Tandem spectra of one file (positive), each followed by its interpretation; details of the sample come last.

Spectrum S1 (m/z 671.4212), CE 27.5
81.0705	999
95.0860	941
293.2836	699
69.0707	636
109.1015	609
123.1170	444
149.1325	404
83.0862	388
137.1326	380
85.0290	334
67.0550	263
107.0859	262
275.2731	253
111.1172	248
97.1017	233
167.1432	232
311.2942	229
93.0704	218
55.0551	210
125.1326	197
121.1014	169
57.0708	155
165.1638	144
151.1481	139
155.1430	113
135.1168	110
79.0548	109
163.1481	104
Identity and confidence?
Ion formula C32H63O14+; adduct and structure open.
Assigned peaks: m/z 311.2942 C20H39O2+; m/z 293.2836 C20H37O+; m/z 275.2731 C20H35+; m/z 167.1432 C11H19O+; m/z 165.1638 C12H21+; m/z 163.1481 C12H19+; m/z 155.1430 C10H19O+; m/z 151.1481 C11H19+; m/z 149.1325 C11H17+; m/z 137.1326 C10H17+; m/z 135.1168 C10H15+; m/z 125.1326 C9H17+; m/z 123.1170 C9H15+; m/z 121.1014 C9H13+; m/z 111.1172 C8H15+; m/z 109.1015 C8H13+; m/z 107.0859 C8H11+; m/z 97.1017 C7H13+; m/z 95.0860 C7H11+; m/z 93.0704 C7H9+; m/z 85.0290 C4H5O2+; m/z 83.0862 C6H11+; m/z 81.0705 C6H9+; m/z 79.0548 C6H7+; m/z 69.0707 C5H9+; m/z 67.0550 C5H7+; m/z 57.0708 C4H9+; m/z 55.0551 C4H7+

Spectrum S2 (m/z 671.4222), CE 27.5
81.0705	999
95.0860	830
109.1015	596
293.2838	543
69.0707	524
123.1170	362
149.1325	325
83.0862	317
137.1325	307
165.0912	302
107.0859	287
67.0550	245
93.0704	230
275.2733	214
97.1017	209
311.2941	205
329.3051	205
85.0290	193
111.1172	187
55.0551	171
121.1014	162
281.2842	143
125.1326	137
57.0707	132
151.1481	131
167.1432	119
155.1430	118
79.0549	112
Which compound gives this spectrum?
Ion formula C32H63O14+; adduct and structure open.
Assigned peaks: m/z 329.3051 C20H41O3+; m/z 293.2838 C20H37O+; m/z 281.2842 C19H37O+; m/z 275.2733 C20H35+; m/z 167.1432 C11H19O+; m/z 165.0912 C10H13O2+; m/z 155.1430 C10H19O+; m/z 151.1481 C11H19+; m/z 149.1325 C11H17+; m/z 137.1325 C10H17+; m/z 125.1326 C9H17+; m/z 123.1170 C9H15+; m/z 121.1014 C9H13+; m/z 111.1172 C8H15+; m/z 109.1015 C8H13+; m/z 107.0859 C8H11+; m/z 97.1017 C7H13+; m/z 95.0860 C7H11+; m/z 93.0704 C7H9+; m/z 85.0290 C4H5O2+; m/z 83.0862 C6H11+; m/z 81.0705 C6H9+; m/z 79.0549 C6H7+; m/z 69.0707 C5H9+; m/z 67.0550 C5H7+; m/z 57.0707 C4H9+; m/z 55.0551 C4H7+

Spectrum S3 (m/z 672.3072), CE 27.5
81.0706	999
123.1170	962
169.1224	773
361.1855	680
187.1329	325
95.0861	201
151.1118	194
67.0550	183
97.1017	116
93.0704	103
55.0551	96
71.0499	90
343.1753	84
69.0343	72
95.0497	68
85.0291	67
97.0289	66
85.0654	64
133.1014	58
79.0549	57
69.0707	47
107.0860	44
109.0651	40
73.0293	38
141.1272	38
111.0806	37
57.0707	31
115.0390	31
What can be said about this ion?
Likely formula C28H46O17 ([M+NH4]+, ion C28H50NO17+).
Assigned peaks: m/z 361.1855 C17H29O8+; m/z 343.1753 C17H27O7+; m/z 187.1329 C10H19O3+; m/z 169.1224 C10H17O2+; m/z 151.1118 C10H15O+; m/z 133.1014 C10H13+; m/z 123.1170 C9H15+; m/z 109.0651 C7H9O+; m/z 107.0860 C8H11+; m/z 97.1017 C7H13+; m/z 97.0289 C5H5O2+; m/z 95.0861 C7H11+; m/z 95.0497 C6H7O+; m/z 93.0704 C7H9+; m/z 85.0654 C5H9O+; m/z 85.0291 C4H5O2+; m/z 81.0706 C6H9+; m/z 79.0549 C6H7+; m/z 71.0499 C4H7O+; m/z 69.0707 C5H9+; m/z 69.0343 C4H5O+; m/z 67.0550 C5H7+; m/z 55.0551 C4H7+

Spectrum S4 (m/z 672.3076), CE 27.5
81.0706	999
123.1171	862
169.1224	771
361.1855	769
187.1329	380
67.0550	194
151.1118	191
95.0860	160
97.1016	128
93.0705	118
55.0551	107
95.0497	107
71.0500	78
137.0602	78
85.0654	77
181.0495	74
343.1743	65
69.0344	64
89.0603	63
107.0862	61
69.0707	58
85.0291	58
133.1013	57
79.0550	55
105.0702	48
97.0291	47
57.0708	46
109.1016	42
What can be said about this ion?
Likely formula C28H46O17 ([M+NH4]+, ion C28H50NO17+).
Assigned peaks: m/z 361.1855 C17H29O8+; m/z 187.1329 C10H19O3+; m/z 181.0495 C9H9O4+; m/z 169.1224 C10H17O2+; m/z 151.1118 C10H15O+; m/z 137.0602 C8H9O2+; m/z 133.1013 C10H13+; m/z 123.1171 C9H15+; m/z 109.1016 C8H13+; m/z 107.0862 C8H11+; m/z 105.0702 C8H9+; m/z 97.1016 C7H13+; m/z 97.0291 C5H5O2+; m/z 95.0860 C7H11+; m/z 95.0497 C6H7O+; m/z 93.0705 C7H9+; m/z 89.0603 C4H9O2+; m/z 85.0654 C5H9O+; m/z 85.0291 C4H5O2+; m/z 81.0706 C6H9+; m/z 79.0550 C6H7+; m/z 71.0500 C4H7O+; m/z 69.0707 C5H9+; m/z 69.0344 C4H5O+; m/z 67.0550 C5H7+; m/z 57.0708 C4H9+; m/z 55.0551 C4H7+

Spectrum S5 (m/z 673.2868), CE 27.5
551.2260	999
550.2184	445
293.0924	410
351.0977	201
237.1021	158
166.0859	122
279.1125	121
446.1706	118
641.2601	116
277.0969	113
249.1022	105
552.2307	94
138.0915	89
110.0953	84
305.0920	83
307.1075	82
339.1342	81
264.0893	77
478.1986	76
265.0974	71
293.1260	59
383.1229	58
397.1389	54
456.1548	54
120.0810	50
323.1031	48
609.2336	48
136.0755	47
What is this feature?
Likely formula C36H40N4O9 ([M+H]+, ion C36H41N4O9+).
Assigned peaks: m/z 641.2601 C35H37N4O8+ (CH4O lost); m/z 551.2260 C29H33N3O8+•; m/z 550.2184 C29H32N3O8+ (C7H9NO lost); m/z 478.1986 C26H28N3O6+ (C10H13NO3 lost); m/z 446.1706 C25H24N3O5+; m/z 351.0977 C19H15N2O5+; m/z 339.1342 C19H19N2O4+; m/z 323.1031 C18H15N2O4+; m/z 307.1075 C18H15N2O3+; m/z 305.0920 C18H13N2O3+; m/z 293.0924 C17H13N2O3+; m/z 279.1125 C17H15N2O2+; m/z 277.0969 C17H13N2O2+; m/z 265.0974 C16H13N2O2+; m/z 249.1022 C16H13N2O+; m/z 237.1021 C15H13N2O+; m/z 166.0859 C9H12NO2+; m/z 138.0915 C8H12NO+; m/z 136.0755 C8H10NO+; m/z 120.0810 C8H10N+

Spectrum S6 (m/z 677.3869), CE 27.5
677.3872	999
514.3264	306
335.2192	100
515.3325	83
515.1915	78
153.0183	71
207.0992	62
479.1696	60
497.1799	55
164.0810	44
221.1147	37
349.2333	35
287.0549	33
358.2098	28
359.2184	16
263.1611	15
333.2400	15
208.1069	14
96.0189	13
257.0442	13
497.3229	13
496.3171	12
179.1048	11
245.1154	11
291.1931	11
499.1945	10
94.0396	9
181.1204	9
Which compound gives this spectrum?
Unassigned.

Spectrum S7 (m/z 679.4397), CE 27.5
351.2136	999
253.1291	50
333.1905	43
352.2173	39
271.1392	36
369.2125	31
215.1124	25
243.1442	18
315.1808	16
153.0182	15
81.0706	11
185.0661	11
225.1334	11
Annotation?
Unassigned.

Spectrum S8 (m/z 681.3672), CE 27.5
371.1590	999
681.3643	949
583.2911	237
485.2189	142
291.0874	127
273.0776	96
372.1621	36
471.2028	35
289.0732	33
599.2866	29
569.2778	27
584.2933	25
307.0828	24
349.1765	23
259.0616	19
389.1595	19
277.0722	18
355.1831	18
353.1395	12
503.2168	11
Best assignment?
No confident match or formula.

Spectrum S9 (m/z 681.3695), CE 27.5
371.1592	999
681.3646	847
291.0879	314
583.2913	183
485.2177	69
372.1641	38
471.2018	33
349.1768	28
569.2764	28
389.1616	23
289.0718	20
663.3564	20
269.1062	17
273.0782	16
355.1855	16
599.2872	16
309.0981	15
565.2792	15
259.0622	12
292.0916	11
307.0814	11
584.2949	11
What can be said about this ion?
Unknown.

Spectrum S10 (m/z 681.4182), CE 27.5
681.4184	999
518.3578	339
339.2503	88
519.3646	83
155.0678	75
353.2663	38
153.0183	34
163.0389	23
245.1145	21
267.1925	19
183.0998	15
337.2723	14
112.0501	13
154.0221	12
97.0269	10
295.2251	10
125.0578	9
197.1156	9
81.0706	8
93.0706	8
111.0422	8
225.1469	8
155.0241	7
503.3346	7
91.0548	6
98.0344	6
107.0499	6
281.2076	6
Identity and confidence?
Not annotated.

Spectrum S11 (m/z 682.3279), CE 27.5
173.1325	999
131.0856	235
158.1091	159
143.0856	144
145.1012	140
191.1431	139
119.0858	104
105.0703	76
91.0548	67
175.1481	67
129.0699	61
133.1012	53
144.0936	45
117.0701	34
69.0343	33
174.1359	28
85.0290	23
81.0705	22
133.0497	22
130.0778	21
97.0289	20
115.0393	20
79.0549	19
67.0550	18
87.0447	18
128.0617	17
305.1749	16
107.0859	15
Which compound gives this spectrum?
Likely formula C30H48O16 ([M+NH4]+, ion C30H52NO16+).
Assigned peaks: m/z 191.1431 C13H19O+; m/z 175.1481 C13H19+; m/z 173.1325 C13H17+; m/z 158.1091 C12H14+•; m/z 145.1012 C11H13+; m/z 143.0856 C11H11+; m/z 133.1012 C10H13+; m/z 131.0856 C10H11+; m/z 129.0699 C10H9+; m/z 119.0858 C9H11+; m/z 105.0703 C8H9+; m/z 91.0548 C7H7+

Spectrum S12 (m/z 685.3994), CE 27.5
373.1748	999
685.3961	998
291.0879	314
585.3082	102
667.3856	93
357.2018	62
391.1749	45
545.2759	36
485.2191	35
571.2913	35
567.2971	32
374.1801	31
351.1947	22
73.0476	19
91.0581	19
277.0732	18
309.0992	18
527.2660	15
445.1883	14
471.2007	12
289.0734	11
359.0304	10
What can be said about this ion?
No confident match or formula.

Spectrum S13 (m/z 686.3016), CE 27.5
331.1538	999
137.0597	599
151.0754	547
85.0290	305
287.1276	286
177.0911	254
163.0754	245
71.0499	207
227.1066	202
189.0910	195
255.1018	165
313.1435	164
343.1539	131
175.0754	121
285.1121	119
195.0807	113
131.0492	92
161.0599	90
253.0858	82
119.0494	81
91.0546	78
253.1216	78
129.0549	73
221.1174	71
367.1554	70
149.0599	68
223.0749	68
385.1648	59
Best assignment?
Likely formula C32H44O15 ([M+NH4]+, ion C32H48NO15+).
Candidates for C32H44O15 [M+NH4]+, with the chance of each: 0.11 COc1cc(C2Oc3c(OC)cc(CCCO)cc3C2COC2OC(COC3OC(C)C(O)C(O)C3O)C(O)C(O)C2O)ccc1O; 0.05 COc1cc(C2Oc3c(OC)cc(CCCOC4OC(CO)C(O)C(O)C4O)cc3C2COC2OC(C)C(O)C(O)C2O)ccc1O; 0.05 COc1cc(C2Oc3c(OC)cc(CCCO)cc3C2COC2OC(CO)C(O)C(O)C2O)ccc1OC1OC(C)C(O)C(O)C1O (in silico); 0.79 none of these
Assigned peaks: m/z 385.1648 C22H25O6+; m/z 367.1554 C22H23O5+; m/z 343.1539 C20H23O5+; m/z 331.1538 C19H23O5+; m/z 313.1435 C19H21O4+; m/z 287.1276 C17H19O4+; m/z 285.1121 C17H17O4+; m/z 255.1018 C16H15O3+; m/z 253.0858 C16H13O3+; m/z 227.1066 C15H15O2+; m/z 223.0749 C15H11O2+; m/z 221.1174 C13H17O3+; m/z 195.0807 C14H11O+; m/z 189.0910 C12H13O2+; m/z 177.0911 C11H13O2+; m/z 175.0754 C11H11O2+; m/z 163.0754 C10H11O2+; m/z 161.0599 C10H9O2+; m/z 151.0754 C9H11O2+; m/z 149.0599 C9H9O2+; m/z 137.0597 C8H9O2+; m/z 131.0492 C9H7O+; m/z 129.0549 C6H9O3+; m/z 119.0494 C8H7O+; m/z 91.0546 C7H7+; m/z 85.0290 C4H5O2+; m/z 71.0499 C4H7O+

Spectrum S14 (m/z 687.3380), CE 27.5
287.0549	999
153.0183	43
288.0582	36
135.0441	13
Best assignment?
Ion formula C37H51O12+; adduct and structure open.
Assigned peaks: m/z 287.0549 C15H11O6+; m/z 153.0183 C7H5O4+

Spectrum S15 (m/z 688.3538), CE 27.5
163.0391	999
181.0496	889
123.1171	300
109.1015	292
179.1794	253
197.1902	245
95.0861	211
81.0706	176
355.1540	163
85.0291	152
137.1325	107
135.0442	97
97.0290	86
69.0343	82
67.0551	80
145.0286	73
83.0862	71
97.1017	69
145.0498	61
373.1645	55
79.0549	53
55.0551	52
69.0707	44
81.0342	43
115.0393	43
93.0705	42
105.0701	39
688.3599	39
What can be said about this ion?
Likely formula C33H50O14 ([M+NH4]+, ion C33H54NO14+).
Assigned peaks: m/z 688.3599 C33H54NO14+ (precursor); m/z 373.1645 C21H25O6+; m/z 355.1540 C21H23O5+; m/z 197.1902 C13H25O+; m/z 181.0496 C9H9O4+; m/z 179.1794 C13H23+; m/z 163.0391 C9H7O3+; m/z 145.0498 C6H9O4+; m/z 145.0286 C9H5O2+; m/z 137.1325 C10H17+; m/z 135.0442 C8H7O2+; m/z 123.1171 C9H15+; m/z 115.0393 C5H7O3+; m/z 109.1015 C8H13+; m/z 97.1017 C7H13+; m/z 97.0290 C5H5O2+; m/z 95.0861 C7H11+; m/z 93.0705 C7H9+; m/z 85.0291 C4H5O2+; m/z 83.0862 C6H11+; m/z 81.0706 C6H9+; m/z 81.0342 C5H5O+; m/z 79.0549 C6H7+; m/z 69.0707 C5H9+; m/z 69.0343 C4H5O+; m/z 67.0551 C5H7+; m/z 55.0551 C4H7+

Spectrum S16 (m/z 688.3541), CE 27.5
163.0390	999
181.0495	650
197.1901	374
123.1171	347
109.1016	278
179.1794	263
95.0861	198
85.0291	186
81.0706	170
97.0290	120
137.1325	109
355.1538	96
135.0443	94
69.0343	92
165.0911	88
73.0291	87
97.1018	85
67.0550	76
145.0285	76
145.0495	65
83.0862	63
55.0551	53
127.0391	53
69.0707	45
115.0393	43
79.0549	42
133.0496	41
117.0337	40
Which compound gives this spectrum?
Likely formula C33H50O14 ([M+NH4]+, ion C33H54NO14+).
Assigned peaks: m/z 355.1538 C21H23O5+; m/z 197.1901 C13H25O+; m/z 181.0495 C9H9O4+; m/z 179.1794 C13H23+; m/z 165.0911 C10H13O2+; m/z 163.0390 C9H7O3+; m/z 145.0495 C6H9O4+; m/z 145.0285 C9H5O2+; m/z 137.1325 C10H17+; m/z 135.0443 C8H7O2+; m/z 133.0496 C5H9O4+; m/z 127.0391 C6H7O3+; m/z 123.1171 C9H15+; m/z 117.0337 C8H5O+; m/z 115.0393 C5H7O3+; m/z 109.1016 C8H13+; m/z 97.1018 C7H13+; m/z 97.0290 C5H5O2+; m/z 95.0861 C7H11+; m/z 85.0291 C4H5O2+; m/z 83.0862 C6H11+; m/z 81.0706 C6H9+; m/z 79.0549 C6H7+; m/z 73.0291 C3H5O2+; m/z 69.0707 C5H9+; m/z 69.0343 C4H5O+; m/z 67.0550 C5H7+; m/z 55.0551 C4H7+

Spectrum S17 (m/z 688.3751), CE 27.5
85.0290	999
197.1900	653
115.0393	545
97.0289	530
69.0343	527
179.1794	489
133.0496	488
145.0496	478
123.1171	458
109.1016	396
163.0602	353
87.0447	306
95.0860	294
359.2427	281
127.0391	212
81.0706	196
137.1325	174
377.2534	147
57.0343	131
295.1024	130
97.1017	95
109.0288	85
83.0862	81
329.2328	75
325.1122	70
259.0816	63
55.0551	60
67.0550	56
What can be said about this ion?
Likely formula C30H54O16 ([M+NH4]+, ion C30H58NO16+). Class: Prenol lipids.
Assigned peaks: m/z 377.2534 C19H37O7+; m/z 359.2427 C19H35O6+; m/z 329.2328 C18H33O5+; m/z 295.1024 C11H19O9+; m/z 259.0816 C11H15O7+; m/z 197.1900 C13H25O+; m/z 179.1794 C13H23+; m/z 163.0602 C6H11O5+; m/z 145.0496 C6H9O4+; m/z 137.1325 C10H17+; m/z 133.0496 C5H9O4+; m/z 127.0391 C6H7O3+; m/z 123.1171 C9H15+; m/z 115.0393 C5H7O3+; m/z 109.1016 C8H13+; m/z 109.0288 C6H5O2+; m/z 97.1017 C7H13+; m/z 97.0289 C5H5O2+; m/z 95.0860 C7H11+; m/z 87.0447 C4H7O2+; m/z 85.0290 C4H5O2+; m/z 83.0862 C6H11+; m/z 81.0706 C6H9+; m/z 69.0343 C4H5O+; m/z 67.0550 C5H7+; m/z 57.0343 C3H5O+; m/z 55.0551 C4H7+

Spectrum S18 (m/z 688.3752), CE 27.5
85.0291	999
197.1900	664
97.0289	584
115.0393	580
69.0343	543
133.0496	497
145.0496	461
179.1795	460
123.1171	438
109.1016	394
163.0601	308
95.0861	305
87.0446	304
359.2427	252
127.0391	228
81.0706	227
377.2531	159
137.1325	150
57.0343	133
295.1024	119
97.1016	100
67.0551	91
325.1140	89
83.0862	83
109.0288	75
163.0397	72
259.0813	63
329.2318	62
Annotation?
Likely formula C30H54O16 ([M+NH4]+, ion C30H58NO16+).
Assigned peaks: m/z 377.2531 C19H37O7+; m/z 359.2427 C19H35O6+; m/z 325.1140 C12H21O10+; m/z 295.1024 C11H19O9+; m/z 259.0813 C11H15O7+; m/z 197.1900 C13H25O+; m/z 179.1795 C13H23+; m/z 163.0601 C6H11O5+; m/z 163.0397 C9H7O3+; m/z 145.0496 C6H9O4+; m/z 137.1325 C10H17+; m/z 133.0496 C5H9O4+; m/z 127.0391 C6H7O3+; m/z 123.1171 C9H15+; m/z 115.0393 C5H7O3+; m/z 109.1016 C8H13+; m/z 109.0288 C6H5O2+; m/z 97.1016 C7H13+; m/z 97.0289 C5H5O2+; m/z 95.0861 C7H11+; m/z 87.0446 C4H7O2+; m/z 85.0291 C4H5O2+; m/z 83.0862 C6H11+; m/z 81.0706 C6H9+; m/z 69.0343 C4H5O+; m/z 67.0551 C5H7+; m/z 57.0343 C3H5O+

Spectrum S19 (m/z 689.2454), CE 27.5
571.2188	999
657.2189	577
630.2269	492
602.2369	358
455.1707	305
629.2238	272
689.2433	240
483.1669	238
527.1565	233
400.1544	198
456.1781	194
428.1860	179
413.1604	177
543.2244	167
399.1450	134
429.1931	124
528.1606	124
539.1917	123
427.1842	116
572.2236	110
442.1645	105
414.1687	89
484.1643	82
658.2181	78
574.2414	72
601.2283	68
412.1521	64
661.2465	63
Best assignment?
Not annotated.

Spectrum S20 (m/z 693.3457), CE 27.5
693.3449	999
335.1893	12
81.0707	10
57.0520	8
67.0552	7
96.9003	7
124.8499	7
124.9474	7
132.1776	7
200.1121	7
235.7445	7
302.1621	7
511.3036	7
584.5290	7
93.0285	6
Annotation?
Unknown.
